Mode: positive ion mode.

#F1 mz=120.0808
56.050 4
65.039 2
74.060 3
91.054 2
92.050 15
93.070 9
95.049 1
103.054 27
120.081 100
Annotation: The ion is C8H10N+. RT = 151 s.
Peaks:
120.081 C8H10N+ precursor
103.054 C8H7+
93.070 C7H9+
92.050 C6H6N+
91.054 C7H7+
65.039 C5H5+
56.050 C3H6N+

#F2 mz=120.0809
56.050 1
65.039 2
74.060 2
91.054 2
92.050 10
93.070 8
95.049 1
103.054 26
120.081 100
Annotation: The ion is C8H10N+. RT = 183 s.
Peaks:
120.081 C8H10N+ precursor
103.054 C8H7+
93.070 C7H9+
92.050 C6H6N+
91.054 C7H7+
65.039 C5H5+
56.050 C3H6N+

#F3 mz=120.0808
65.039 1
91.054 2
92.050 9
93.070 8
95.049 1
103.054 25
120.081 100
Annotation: The ion is C8H10N+. RT = 217 s.
Peaks:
120.081 C8H10N+ precursor
103.054 C8H7+
93.070 C7H9+
92.050 C6H6N+
91.054 C7H7+
65.039 C5H5+

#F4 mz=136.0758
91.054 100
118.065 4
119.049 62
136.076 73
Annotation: The ion is C8H10NO+. May be an in-source fragment. RT = 272 s.
Peaks:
136.076 C8H10NO+ precursor
119.049 C8H7O+
118.065 C8H8N+
91.054 C7H7+

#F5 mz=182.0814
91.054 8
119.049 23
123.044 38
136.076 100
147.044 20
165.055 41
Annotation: C9H11NO3, seen as [M+H]+. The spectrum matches Tyrosine, NC(Cc1ccc(O)cc1)C(=O)O (MSI level 2). Class: Organic acids and derivatives / Carboxylic acids and derivatives. RT = 274 s.
Peaks:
165.055 C9H9O3+
147.044 C9H7O2+
136.076 C8H10NO+
123.044 C7H7O2+
119.049 C8H7O+
91.054 C7H7+

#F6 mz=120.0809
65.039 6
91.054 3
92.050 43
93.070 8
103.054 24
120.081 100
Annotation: The ion is C8H10N+. RT = 278 s.
Peaks:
120.081 C8H10N+ precursor
103.054 C8H7+
93.070 C7H9+
92.050 C6H6N+
91.054 C7H7+
65.039 C5H5+

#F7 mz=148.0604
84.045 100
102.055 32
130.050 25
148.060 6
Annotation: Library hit: glutamic acid; C5H9NO4; [M+H]+; NC(CCC(=O)O)C(=O)O. (Organic acids and derivatives / Carboxylic acids and derivatives). RT = 289 s.
Peaks:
148.060 C5H10NO4+ precursor
130.050 C5H8NO3+
102.055 C4H8NO2+
84.045 C4H6NO+

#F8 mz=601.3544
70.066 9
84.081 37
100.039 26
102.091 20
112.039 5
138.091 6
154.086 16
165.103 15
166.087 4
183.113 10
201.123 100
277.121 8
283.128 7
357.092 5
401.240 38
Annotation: Putatively deferrioxamine E (C27H48N6O9, [M+H]+): O=C1CCC(=O)N(O)CCCCCNC(=O)CCC(=O)N(O)CCCCCNC(=O)CCC(=O)N(O)CCCCCN1 Stereochemistry is not determined. Belongs to Macrolactams. RT = 298 s.
Peaks:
401.240 C18H33N4O6+
283.128 C13H19N2O5+
201.123 C9H17N2O3+
183.113 C9H15N2O2+
166.087 C9H12NO2+
165.103 C9H13N2O+
154.086 C8H12NO2+
138.091 C8H12NO+
112.039 C5H6NO2+
102.091 C5H12NO+
100.039 C4H6NO2+
84.081 C5H10N+
70.066 C4H8N+

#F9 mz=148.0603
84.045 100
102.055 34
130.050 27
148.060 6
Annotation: [M+H]+, C5H9NO4, NC(CCC(=O)O)C(=O)O, glutamic acid [level 2]. Compound class: Carboxylic acids and derivatives. RT = 311 s.
Peaks:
148.060 C5H10NO4+ precursor
130.050 C5H8NO3+
102.055 C4H8NO2+
84.045 C4H6NO+

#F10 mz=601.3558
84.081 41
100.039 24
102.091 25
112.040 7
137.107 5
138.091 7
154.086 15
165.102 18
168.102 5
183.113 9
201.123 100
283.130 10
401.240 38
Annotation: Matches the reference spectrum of deferrioxamine E. Formula C27H48N6O9, ion [M+H]+, structure O=C1CCC(=O)NCCCCCN(O)C(=O)CCC(=O)NCCCCCN(O)C(=O)CCC(=O)NCCCCCN1O. Regioisomers cannot be ruled out by MS2. Class: Phenylpropanoids and polyketides / Macrolactams. RT = 319 s.
Peaks:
401.240 C18H33N4O6+
201.123 C9H17N2O3+
183.113 C9H15N2O2+
168.102 C9H14NO2+
165.102 C9H13N2O+
154.086 C8H12NO2+
138.091 C8H12NO+
137.107 C8H13N2+
112.040 C5H6NO2+
102.091 C5H12NO+
100.039 C4H6NO2+
84.081 C5H10N+

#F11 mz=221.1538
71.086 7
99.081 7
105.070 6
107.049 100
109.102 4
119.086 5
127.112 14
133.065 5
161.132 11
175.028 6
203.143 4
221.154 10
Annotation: The ion is C14H21O2+. RT = 321 s.
Peaks:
221.154 C14H21O2+ precursor
203.143 C14H19O+
161.132 C12H17+
133.065 C9H9O+
127.112 C8H15O+
119.086 C9H11+
109.102 C8H13+
107.049 C7H7O+
105.070 C8H9+
99.081 C6H11O+
71.086 C5H11+

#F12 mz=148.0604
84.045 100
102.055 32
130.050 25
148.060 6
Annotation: Level 2: glutamic acid | C5H9NO4 | [M+H]+ | NC(CCC(=O)O)C(=O)O. (Organic acids and derivatives / Carboxylic acids and derivatives). RT = 334 s.
Peaks:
148.060 C5H10NO4+ precursor
130.050 C5H8NO3+
102.055 C4H8NO2+
84.045 C4H6NO+

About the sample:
Organism listed for the study: Bacteria
Acquired on: Q Exactive
Study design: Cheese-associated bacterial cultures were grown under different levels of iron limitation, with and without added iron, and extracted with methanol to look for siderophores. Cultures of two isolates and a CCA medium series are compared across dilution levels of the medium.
Sample: strain: JB182
Study: Cheese culture extracts 20190516
Keywords: cheese, bacteria, siderophore
MassIVE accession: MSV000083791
